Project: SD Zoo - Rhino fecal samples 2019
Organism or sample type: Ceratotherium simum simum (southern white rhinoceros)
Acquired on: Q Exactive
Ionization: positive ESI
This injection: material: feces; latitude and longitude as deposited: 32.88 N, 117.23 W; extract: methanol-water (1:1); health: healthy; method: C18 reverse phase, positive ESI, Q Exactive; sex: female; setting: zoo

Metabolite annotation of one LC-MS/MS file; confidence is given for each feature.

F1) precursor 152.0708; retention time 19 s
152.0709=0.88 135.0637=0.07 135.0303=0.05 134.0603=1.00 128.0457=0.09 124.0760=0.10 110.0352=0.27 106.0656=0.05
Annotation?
Ion formula C8H10NO2+; adduct and structure open.
Fragment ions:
- 152.0709 precursor
- 134.0603 C8H8NO+ loss of H2O
- 124.0760 C7H10NO+ loss of CO
- 106.0656 C7H8N+ loss of CH2O2
Possible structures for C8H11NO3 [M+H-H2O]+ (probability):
- pyridoxine, Cc1ncc(CO)c(CO)c1O 30%
- not listed 70%

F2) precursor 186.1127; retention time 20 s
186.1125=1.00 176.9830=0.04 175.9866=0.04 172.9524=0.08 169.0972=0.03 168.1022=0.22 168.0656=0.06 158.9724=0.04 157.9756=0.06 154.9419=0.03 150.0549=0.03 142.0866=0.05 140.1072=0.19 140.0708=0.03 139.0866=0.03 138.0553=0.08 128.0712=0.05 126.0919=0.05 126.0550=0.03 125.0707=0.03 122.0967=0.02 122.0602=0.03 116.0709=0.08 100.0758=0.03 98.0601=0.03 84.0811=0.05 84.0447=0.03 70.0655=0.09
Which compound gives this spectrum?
Ion formula C9H16NO3+; adduct and structure open.
Fragment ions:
- 186.1125 precursor
- 168.1022 C9H14NO2+ loss of H2O
- 142.0866 C7H12NO2+ loss of C2H4O
- 140.1072 C8H14NO+ loss of CH2O2
- 140.0708 C7H10NO2+ loss of C2H6O
- 138.0553 C7H8NO2+ loss of C2H8O
- 128.0712 C6H10NO2+ loss of C3H6O
- 126.0919 C7H12NO+ loss of C2H4O2
- 126.0550 C6H8NO2+ loss of C3H8O
- 122.0967 C8H12N+ loss of CH2O2 + H2O
- 122.0602 C7H8NO+ loss of C2H8O2
- 116.0709 C5H10NO2+ loss of C4H6O
- 100.0758 C5H10NO+ loss of C4H6O2
- 98.0601 C5H8NO+ loss of C4H8O2
- 84.0811 C5H10N+
- 84.0447 C4H6NO+
- 70.0655 C4H8N+

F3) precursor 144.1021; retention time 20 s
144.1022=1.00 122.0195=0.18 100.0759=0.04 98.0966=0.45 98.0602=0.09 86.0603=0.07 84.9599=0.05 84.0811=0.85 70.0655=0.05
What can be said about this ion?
Ion formula C7H14NO2+; adduct and structure open.
Fragment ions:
- 144.1022 precursor
- 100.0759 C5H10NO+ loss of C2H4O
- 98.0966 C6H12N+ loss of CH2O2
- 98.0602 C5H8NO+ loss of C2H6O
- 86.0603 C4H8NO+ loss of C3H6O
- 84.0811 C5H10N+ loss of C2H4O2
- 70.0655 C4H8N+ loss of C3H6O2

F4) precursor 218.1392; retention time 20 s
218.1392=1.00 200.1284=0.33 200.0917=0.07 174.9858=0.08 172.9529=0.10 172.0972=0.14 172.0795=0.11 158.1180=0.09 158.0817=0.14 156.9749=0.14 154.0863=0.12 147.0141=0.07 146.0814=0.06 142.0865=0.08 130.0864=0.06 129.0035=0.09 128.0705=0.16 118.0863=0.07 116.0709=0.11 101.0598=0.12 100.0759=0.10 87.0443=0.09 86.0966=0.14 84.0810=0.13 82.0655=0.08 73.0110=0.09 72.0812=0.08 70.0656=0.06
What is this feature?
Ion formula C10H20NO4+; adduct and structure open.
Fragment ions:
- 218.1392 precursor
- 200.1284 C10H18NO3+ loss of H2O
- 172.0972 C8H14NO3+ loss of C2H6O
- 158.1180 C8H16NO2+ loss of C2H4O2
- 158.0817 C7H12NO3+ loss of C3H8O
- 154.0863 C8H12NO2+ loss of C2H8O2
- 146.0814 C6H12NO3+ loss of C4H8O
- 142.0865 C7H12NO2+ loss of C3H8O2
- 130.0864 C6H12NO2+ loss of C4H8O2
- 128.0705 C6H10NO2+ loss of C4H10O2
- 118.0863 C5H12NO2+
- 116.0709 C5H10NO2+
- 101.0598 C5H9O2+
- 100.0759 C5H10NO+
- 87.0443 C4H7O2+
- 86.0966 C5H12N+
- 84.0810 C5H10N+
- 82.0655 C5H8N+
- 72.0812 C4H10N+
- 70.0656 C4H8N+

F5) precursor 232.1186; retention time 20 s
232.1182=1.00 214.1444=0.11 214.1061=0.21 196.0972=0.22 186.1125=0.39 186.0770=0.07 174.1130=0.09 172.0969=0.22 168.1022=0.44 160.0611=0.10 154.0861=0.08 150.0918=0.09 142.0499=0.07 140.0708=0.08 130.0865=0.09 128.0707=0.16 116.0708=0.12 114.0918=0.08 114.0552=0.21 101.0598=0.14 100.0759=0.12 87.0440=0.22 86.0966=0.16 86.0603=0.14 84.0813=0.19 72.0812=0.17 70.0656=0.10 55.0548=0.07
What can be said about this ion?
Ion formula C10H18NO5+; adduct and structure open. Class: Carboxylic acids and derivatives.
Fragment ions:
- 232.1182 precursor
- 196.0972 C10H14NO3+ loss of 2 H2O
- 186.1125 C9H16NO3+ loss of CH2O2
- 186.0770 C8H12NO4+ loss of C2H6O
- 174.1130 C8H16NO3+ loss of C2H2O2
- 172.0969 C8H14NO3+ loss of C2H4O2
- 168.1022 C9H14NO2+ loss of CH2O2 + H2O
- 160.0611 C6H10NO4+ loss of C4H8O
- 154.0861 C8H12NO2+ loss of C2H6O3
- 150.0918 C9H12NO+ loss of CH6O4
- 142.0499 C6H8NO3+ loss of C4H10O2
- 140.0708 C7H10NO2+ loss of C3H8O3
- 130.0865 C6H12NO2+
- 128.0707 C6H10NO2+
- 116.0708 C5H10NO2+
- 114.0918 C6H12NO+
- 114.0552 C5H8NO2+
- 101.0598 C5H9O2+
- 100.0759 C5H10NO+
- 87.0440 C4H7O2+
- 86.0966 C5H12N+
- 86.0603 C4H8NO+
- 84.0813 C5H10N+
- 72.0812 C4H10N+
- 70.0656 C4H8N+
- 55.0548 C4H7+
Possible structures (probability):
- CC(C)C(NCC(=O)C(O)C(O)CO)C(=O)O as [M+H-H2O]+ 8%
- CC(C)C(C(=O)O)N1CC(O)CC1C(=O)O as [M+H]+ 5%
- not listed 87%

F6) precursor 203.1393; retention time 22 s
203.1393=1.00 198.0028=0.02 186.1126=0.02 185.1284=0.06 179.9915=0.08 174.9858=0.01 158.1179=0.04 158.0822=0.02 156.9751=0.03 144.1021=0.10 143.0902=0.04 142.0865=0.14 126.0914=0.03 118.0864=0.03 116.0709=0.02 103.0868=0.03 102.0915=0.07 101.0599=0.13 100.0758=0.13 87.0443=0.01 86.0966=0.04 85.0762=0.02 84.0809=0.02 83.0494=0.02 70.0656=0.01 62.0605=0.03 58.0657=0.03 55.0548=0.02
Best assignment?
Ion formula C9H19N2O3+; adduct and structure open.
Fragment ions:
- 203.1393 precursor
- 186.1126 C9H16NO3+ loss of NH3
- 185.1284 C9H17N2O2+ loss of H2O
- 158.1179 C8H16NO2+ loss of CH3NO
- 158.0822 C7H12NO3+ loss of C2H7N
- 144.1021 C7H14NO2+ loss of C2H5NO
- 142.0865 C7H12NO2+ loss of C2H7NO
- 126.0914 C7H12NO+ loss of C2H7NO2
- 118.0864 C5H12NO2+ loss of C4H7NO
- 116.0709 C5H10NO2+ loss of C4H9NO
- 103.0868 C4H11N2O+
- 102.0915 C5H12NO+
- 101.0599 C5H9O2+
- 100.0758 C5H10NO+
- 87.0443 C4H7O2+
- 86.0966 C5H12N+
- 85.0762 C4H9N2+
- 84.0809 C5H10N+
- 83.0494 C5H7O+
- 70.0656 C4H8N+
- 62.0605 C2H8NO+
- 58.0657 C3H8N+
- 55.0548 C4H7+

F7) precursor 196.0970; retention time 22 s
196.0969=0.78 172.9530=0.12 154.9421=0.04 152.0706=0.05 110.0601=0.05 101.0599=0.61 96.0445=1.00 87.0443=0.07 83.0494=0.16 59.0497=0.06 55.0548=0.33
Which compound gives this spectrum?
Ion formula C10H14NO3+; adduct and structure open.
Fragment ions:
- 196.0969 precursor
- 152.0706 C8H10NO2+ loss of C2H4O
- 110.0601 C6H8NO+ loss of C4H6O2
- 101.0599 C5H9O2+ loss of C5H5NO
- 96.0445 C5H6NO+
- 87.0443 C4H7O2+
- 83.0494 C5H7O+
- 59.0497 C3H7O+
- 55.0548 C4H7+
Possible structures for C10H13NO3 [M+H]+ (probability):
- 5-(4-oxo-1-pyridinyl)pentanoic acid, O=C(O)CCCCn1ccc(=O)cc1 7%
- O=C([O-])CCCC[n+]1cccc(O)c1 (in silico) 3%
- not listed 90%

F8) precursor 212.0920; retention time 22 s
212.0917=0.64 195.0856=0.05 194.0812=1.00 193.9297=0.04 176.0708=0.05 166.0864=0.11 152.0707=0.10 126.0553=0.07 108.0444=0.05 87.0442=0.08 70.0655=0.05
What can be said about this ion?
Ion formula C10H14NO4+; adduct and structure open.
Fragment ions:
- 212.0917 precursor
- 194.0812 C10H12NO3+ loss of H2O
- 176.0708 C10H10NO2+ loss of 2 H2O
- 166.0864 C9H12NO2+ loss of CH2O2
- 152.0707 C8H10NO2+ loss of C2H4O2
- 126.0553 C6H8NO2+ loss of C4H6O2
- 108.0444 C6H6NO+
- 87.0442 C4H7O2+
- 70.0655 C4H8N+

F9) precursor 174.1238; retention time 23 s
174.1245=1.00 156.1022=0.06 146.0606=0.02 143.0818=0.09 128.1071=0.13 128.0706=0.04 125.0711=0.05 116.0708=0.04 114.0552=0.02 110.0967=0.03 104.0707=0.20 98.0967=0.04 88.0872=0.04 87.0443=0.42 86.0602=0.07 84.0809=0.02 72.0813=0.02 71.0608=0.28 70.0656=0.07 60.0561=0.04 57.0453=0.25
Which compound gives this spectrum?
Likely formula C7H15N3O2 ([M+H]+, ion C7H16N3O2+).
Fragment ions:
- 174.1245 precursor
- 143.0818 C6H11N2O2+ loss of CH5N
- 128.0706 C6H10NO2+ loss of CH6N2
- 125.0711 C6H9N2O+ loss of CH7NO
- 116.0708 C5H10NO2+ loss of C2H6N2
- 114.0552 C5H8NO2+ loss of C2H8N2
- 104.0707 C4H10NO2+ loss of C3H6N2
- 98.0967 C6H12N+ loss of CH4N2O2
- 88.0872 C3H10N3+ loss of C4H6O2
- 87.0443 C4H7O2+ loss of C3H9N3
- 86.0602 C4H8NO+ loss of C3H8N2O
- 84.0809 C5H10N+ loss of C2H6N2O2
- 72.0813 C4H10N+
- 71.0608 C3H7N2+
- 70.0656 C4H8N+
- 57.0453 C2H5N2+
Possible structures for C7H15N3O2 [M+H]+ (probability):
- CN=C(NC)NCCCC(=O)O (in silico) 21%
- not listed 79%

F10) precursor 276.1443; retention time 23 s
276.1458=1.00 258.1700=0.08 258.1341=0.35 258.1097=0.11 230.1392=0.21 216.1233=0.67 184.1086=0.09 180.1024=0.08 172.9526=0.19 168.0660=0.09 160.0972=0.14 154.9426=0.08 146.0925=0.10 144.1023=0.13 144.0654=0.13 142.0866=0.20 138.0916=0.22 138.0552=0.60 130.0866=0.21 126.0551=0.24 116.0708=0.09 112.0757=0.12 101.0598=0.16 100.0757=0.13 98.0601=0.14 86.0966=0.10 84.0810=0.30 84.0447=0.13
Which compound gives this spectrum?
Ion formula C12H22NO6+; adduct and structure open.
Fragment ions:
- 276.1458 precursor
- 258.1341 C12H20NO5+ loss of H2O
- 258.1097 C12H18O6+•
- 230.1392 C11H20NO4+ loss of CH2O2
- 216.1233 C10H18NO4+ loss of C2H4O2
- 180.1024 C10H14NO2+ loss of C2H8O4
- 160.0972 C7H14NO3+
- 144.1023 C7H14NO2+
- 144.0654 C6H10NO3+
- 142.0866 C7H12NO2+
- 138.0916 C8H12NO+
- 138.0552 C7H8NO2+
- 130.0866 C6H12NO2+
- 126.0551 C6H8NO2+
- 116.0708 C5H10NO2+
- 112.0757 C6H10NO+
- 101.0598 C5H9O2+
- 100.0757 C5H10NO+
- 98.0601 C5H8NO+
- 86.0966 C5H12N+
- 84.0810 C5H10N+
- 84.0447 C4H6NO+

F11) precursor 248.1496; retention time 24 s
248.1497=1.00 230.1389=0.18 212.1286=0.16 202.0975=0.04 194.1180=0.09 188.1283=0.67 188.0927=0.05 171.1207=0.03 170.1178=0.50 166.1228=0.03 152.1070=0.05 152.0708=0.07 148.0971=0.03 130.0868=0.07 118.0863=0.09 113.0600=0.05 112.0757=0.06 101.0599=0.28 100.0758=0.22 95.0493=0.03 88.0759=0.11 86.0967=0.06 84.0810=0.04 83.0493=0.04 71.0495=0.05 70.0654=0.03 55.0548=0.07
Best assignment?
Likely formula C11H21NO5 ([M+H]+, ion C11H22NO5+).
Fragment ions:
- 248.1497 precursor
- 230.1389 C11H20NO4+ loss of H2O
- 212.1286 C11H18NO3+ loss of 2 H2O
- 194.1180 C11H16NO2+ loss of 3 H2O
- 188.1283 C9H18NO3+ loss of C2H4O2
- 188.0927 C8H14NO4+ loss of C3H8O
- 170.1178 C9H16NO2+ loss of C2H6O3
- 166.1228 C10H16NO+ loss of CH6O4
- 152.1070 C9H14NO+ loss of C2H8O4
- 152.0708 C8H10NO2+ loss of C3H12O3
- 148.0971 C6H14NO3+
- 130.0868 C6H12NO2+
- 118.0863 C5H12NO2+
- 113.0600 C6H9O2+
- 112.0757 C6H10NO+
- 101.0599 C5H9O2+
- 100.0758 C5H10NO+
- 95.0493 C6H7O+
- 88.0759 C4H10NO+
- 86.0967 C5H12N+
- 84.0810 C5H10N+
- 83.0493 C5H7O+
- 71.0495 C4H7O+
- 70.0654 C4H8N+
- 55.0548 C4H7+

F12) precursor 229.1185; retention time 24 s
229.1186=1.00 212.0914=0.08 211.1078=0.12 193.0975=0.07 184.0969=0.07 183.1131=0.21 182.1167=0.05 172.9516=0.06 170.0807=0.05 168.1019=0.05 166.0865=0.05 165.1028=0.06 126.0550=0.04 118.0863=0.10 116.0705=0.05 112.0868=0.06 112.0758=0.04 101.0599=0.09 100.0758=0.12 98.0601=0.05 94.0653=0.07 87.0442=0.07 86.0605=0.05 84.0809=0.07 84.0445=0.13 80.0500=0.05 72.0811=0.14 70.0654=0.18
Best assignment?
Likely formula C10H16N2O4 ([M+H]+, ion C10H17N2O4+).
Fragment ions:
- 229.1186 precursor
- 212.0914 C10H14NO4+ loss of NH3
- 211.1078 C10H15N2O3+ loss of H2O
- 193.0975 C10H13N2O2+ loss of 2 H2O
- 184.0969 C9H14NO3+ loss of CH3NO
- 183.1131 C9H15N2O2+ loss of CH2O2
- 170.0807 C8H12NO3+ loss of C2H5NO
- 168.1019 C9H14NO2+ loss of CH3NO2
- 166.0865 C9H12NO2+ loss of CH5NO2
- 165.1028 C9H13N2O+ loss of CH2O2 + H2O
- 126.0550 C6H8NO2+
- 118.0863 C5H12NO2+
- 116.0705 C5H10NO2+
- 112.0758 C6H10NO+
- 101.0599 C5H9O2+
- 100.0758 C5H10NO+
- 98.0601 C5H8NO+
- 94.0653 C6H8N+
- 87.0442 C4H7O2+
- 86.0605 C4H8NO+
- 84.0809 C5H10N+
- 84.0445 C4H6NO+
- 80.0500 C5H6N+
- 72.0811 C4H10N+
- 70.0654 C4H8N+

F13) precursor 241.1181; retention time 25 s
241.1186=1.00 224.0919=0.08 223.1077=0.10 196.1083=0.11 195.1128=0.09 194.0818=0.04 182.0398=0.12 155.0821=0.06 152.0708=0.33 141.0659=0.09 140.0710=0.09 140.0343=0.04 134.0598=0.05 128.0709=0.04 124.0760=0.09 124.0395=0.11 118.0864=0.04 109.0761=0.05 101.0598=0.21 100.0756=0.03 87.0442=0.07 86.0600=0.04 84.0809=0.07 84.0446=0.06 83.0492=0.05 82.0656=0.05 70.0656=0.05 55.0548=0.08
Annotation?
Ion formula C11H17N2O4+; adduct and structure open.
Fragment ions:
- 241.1186 precursor
- 224.0919 C11H14NO4+ loss of NH3
- 223.1077 C11H15N2O3+ loss of H2O
- 195.1128 C10H15N2O2+ loss of CH2O2
- 194.0818 C10H12NO3+ loss of CH5NO
- 155.0821 C7H11N2O2+ loss of C4H6O2
- 152.0708 C8H10NO2+ loss of C3H7NO2
- 141.0659 C6H9N2O2+
- 140.0710 C7H10NO2+
- 140.0343 C6H6NO3+
- 134.0598 C8H8NO+
- 128.0709 C6H10NO2+
- 124.0760 C7H10NO+
- 124.0395 C6H6NO2+
- 118.0864 C5H12NO2+
- 109.0761 C6H9N2+
- 101.0598 C5H9O2+
- 100.0756 C5H10NO+
- 87.0442 C4H7O2+
- 86.0600 C4H8NO+
- 84.0809 C5H10N+
- 84.0446 C4H6NO+
- 83.0492 C5H7O+
- 82.0656 C5H8N+
- 70.0656 C4H8N+
- 55.0548 C4H7+

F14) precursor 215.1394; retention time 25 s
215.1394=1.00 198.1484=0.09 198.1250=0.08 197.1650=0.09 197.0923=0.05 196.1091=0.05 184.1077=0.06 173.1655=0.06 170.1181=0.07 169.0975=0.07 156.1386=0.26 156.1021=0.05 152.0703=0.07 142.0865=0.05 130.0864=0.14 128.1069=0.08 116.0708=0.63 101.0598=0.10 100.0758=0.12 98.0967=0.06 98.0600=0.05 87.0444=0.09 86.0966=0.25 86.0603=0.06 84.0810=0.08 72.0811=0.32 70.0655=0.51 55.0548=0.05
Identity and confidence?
Likely formula C10H18N2O3 ([M+H]+, ion C10H19N2O3+).
Fragment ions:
- 215.1394 precursor
- 170.1181 C9H16NO2+ loss of CH3NO
- 169.0975 C8H13N2O2+ loss of C2H6O
- 156.1386 C9H18NO+ loss of CHNO2
- 156.1021 C8H14NO2+ loss of C2H5NO
- 152.0703 C8H10NO2+ loss of C2H9NO
- 142.0865 C7H12NO2+ loss of C3H7NO
- 130.0864 C6H12NO2+ loss of C4H7NO
- 128.1069 C7H14NO+ loss of C3H5NO2
- 116.0708 C5H10NO2+ loss of C5H9NO
- 101.0598 C5H9O2+
- 100.0758 C5H10NO+
- 98.0967 C6H12N+
- 98.0600 C5H8NO+
- 87.0444 C4H7O2+
- 86.0966 C5H12N+
- 86.0603 C4H8NO+
- 84.0810 C5H10N+
- 72.0811 C4H10N+
- 70.0655 C4H8N+
- 55.0548 C4H7+

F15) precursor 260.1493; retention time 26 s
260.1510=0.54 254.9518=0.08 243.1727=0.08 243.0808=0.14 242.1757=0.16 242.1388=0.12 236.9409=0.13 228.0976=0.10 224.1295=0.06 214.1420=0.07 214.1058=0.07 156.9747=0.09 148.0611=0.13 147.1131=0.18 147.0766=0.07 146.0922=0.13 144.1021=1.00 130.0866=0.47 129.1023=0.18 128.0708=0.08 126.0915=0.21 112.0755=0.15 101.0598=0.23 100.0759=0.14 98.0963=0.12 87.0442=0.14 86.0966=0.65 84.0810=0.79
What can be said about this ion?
Likely formula C12H21NO5 ([M+H]+, ion C12H22NO5+).
Fragment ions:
- 260.1510 precursor
- 242.1388 C12H20NO4+ loss of H2O
- 148.0611 C5H10NO4+
- 144.1021 C7H14NO2+
- 130.0866 C6H12NO2+
- 128.0708 C6H10NO2+
- 126.0915 C7H12NO+
- 112.0755 C6H10NO+
- 101.0598 C5H9O2+
- 100.0759 C5H10NO+
- 98.0963 C6H12N+
- 87.0442 C4H7O2+
- 86.0966 C5H12N+
- 84.0810 C5H10N+

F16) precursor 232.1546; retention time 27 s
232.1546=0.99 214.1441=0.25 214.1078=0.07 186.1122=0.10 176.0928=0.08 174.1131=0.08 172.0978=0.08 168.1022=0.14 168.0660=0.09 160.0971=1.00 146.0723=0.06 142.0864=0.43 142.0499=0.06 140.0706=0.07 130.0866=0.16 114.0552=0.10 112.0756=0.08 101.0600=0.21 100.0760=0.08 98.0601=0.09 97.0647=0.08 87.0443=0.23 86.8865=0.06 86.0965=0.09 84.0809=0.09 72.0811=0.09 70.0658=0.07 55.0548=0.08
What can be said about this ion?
Ion formula C11H22NO4+; adduct and structure open.
Fragment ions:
- 232.1546 precursor
- 214.1441 C11H20NO3+ loss of H2O
- 186.1122 C9H16NO3+ loss of C2H6O
- 176.0928 C7H14NO4+ loss of C4H8
- 174.1131 C8H16NO3+ loss of C3H6O
- 172.0978 C8H14NO3+ loss of C3H8O
- 168.1022 C9H14NO2+ loss of C2H8O2
- 160.0971 C7H14NO3+ loss of C4H8O
- 142.0864 C7H12NO2+ loss of C4H10O2
- 130.0866 C6H12NO2+
- 114.0552 C5H8NO2+
- 112.0756 C6H10NO+
- 101.0600 C5H9O2+
- 100.0760 C5H10NO+
- 98.0601 C5H8NO+
- 97.0647 C6H9O+
- 87.0443 C4H7O2+
- 86.0965 C5H12N+
- 84.0809 C5H10N+
- 72.0811 C4H10N+
- 70.0658 C4H8N+
- 55.0548 C4H7+

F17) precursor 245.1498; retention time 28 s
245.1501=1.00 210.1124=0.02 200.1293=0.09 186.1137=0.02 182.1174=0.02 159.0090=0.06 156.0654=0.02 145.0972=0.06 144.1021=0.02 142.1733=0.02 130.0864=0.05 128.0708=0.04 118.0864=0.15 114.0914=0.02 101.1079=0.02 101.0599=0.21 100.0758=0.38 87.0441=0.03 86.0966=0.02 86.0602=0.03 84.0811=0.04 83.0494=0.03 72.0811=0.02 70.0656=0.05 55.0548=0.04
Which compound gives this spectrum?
Ion formula C11H21N2O4+; adduct and structure open.
Fragment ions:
- 245.1501 precursor
- 210.1124 C11H16NO3+ loss of H2O + NH3
- 200.1293 C10H18NO3+ loss of CH3NO
- 186.1137 C9H16NO3+ loss of C2H5NO
- 182.1174 C10H16NO2+ loss of CH5NO2
- 156.0654 C7H10NO3+ loss of C4H11NO
- 145.0972 C6H13N2O2+
- 144.1021 C7H14NO2+
- 130.0864 C6H12NO2+
- 128.0708 C6H10NO2+
- 118.0864 C5H12NO2+
- 114.0914 C6H12NO+
- 101.1079 C5H13N2+
- 101.0599 C5H9O2+
- 100.0758 C5H10NO+
- 87.0441 C4H7O2+
- 86.0966 C5H12N+
- 86.0602 C4H8NO+
- 84.0811 C5H10N+
- 83.0494 C5H7O+
- 72.0811 C4H10N+
- 70.0656 C4H8N+
- 55.0548 C4H7+

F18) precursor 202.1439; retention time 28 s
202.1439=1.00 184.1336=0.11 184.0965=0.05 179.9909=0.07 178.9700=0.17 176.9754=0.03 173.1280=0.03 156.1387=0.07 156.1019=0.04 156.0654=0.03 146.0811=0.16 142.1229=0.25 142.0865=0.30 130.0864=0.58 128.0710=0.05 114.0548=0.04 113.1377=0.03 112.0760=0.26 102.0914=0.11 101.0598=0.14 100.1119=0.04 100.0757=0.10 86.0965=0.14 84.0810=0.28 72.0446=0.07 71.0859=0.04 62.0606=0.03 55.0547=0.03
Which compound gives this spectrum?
Ion formula C10H20NO3+; adduct and structure open.
Fragment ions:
- 202.1439 precursor
- 184.1336 C10H18NO2+ loss of H2O
- 156.1387 C9H18NO+ loss of CH2O2
- 156.1019 C8H14NO2+ loss of C2H6O
- 146.0811 C6H12NO3+ loss of C4H8
- 142.1229 C8H16NO+ loss of C2H4O2
- 142.0865 C7H12NO2+ loss of C3H8O
- 130.0864 C6H12NO2+ loss of C4H8O
- 128.0710 C6H10NO2+ loss of C4H10O
- 114.0548 C5H8NO2+ loss of C5H12O
- 112.0760 C6H10NO+ loss of C4H10O2
- 102.0914 C5H12NO+
- 101.0598 C5H9O2+
- 100.1119 C6H14N+
- 100.0757 C5H10NO+
- 86.0965 C5H12N+
- 84.0810 C5H10N+
- 72.0446 C3H6NO+
- 71.0859 C5H11+
- 62.0606 C2H8NO+
- 55.0547 C4H7+

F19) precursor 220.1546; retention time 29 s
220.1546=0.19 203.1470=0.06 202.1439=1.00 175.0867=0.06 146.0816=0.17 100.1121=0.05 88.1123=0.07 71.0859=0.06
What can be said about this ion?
Likely formula C10H21NO4 ([M+H]+, ion C10H22NO4+).
Fragment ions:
- 220.1546 precursor
- 202.1439 C10H20NO3+ loss of H2O
- 146.0816 C6H12NO3+ loss of C4H10O
- 100.1121 C6H14N+
- 88.1123 C5H14N+
- 71.0859 C5H11+

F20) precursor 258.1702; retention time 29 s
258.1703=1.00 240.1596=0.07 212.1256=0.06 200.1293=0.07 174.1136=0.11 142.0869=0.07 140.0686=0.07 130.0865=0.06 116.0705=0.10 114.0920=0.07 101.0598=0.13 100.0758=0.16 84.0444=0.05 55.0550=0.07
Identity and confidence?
Ion formula C13H24NO4+; adduct and structure open.
Fragment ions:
- 258.1703 precursor
- 240.1596 C13H22NO3+ loss of H2O
- 200.1293 C10H18NO3+ loss of C3H6O
- 174.1136 C8H16NO3+ loss of C5H8O
- 142.0869 C7H12NO2+
- 130.0865 C6H12NO2+
- 116.0705 C5H10NO2+
- 114.0920 C6H12NO+
- 101.0598 C5H9O2+
- 100.0758 C5H10NO+
- 84.0444 C4H6NO+
- 55.0550 C4H7+
Possible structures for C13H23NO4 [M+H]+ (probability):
- CCC=CCCCNC(CCCC(=O)O)C(=O)O 8%
- CCCCCC=CCNC(CCC(=O)O)C(=O)O 6%
- not listed 86%
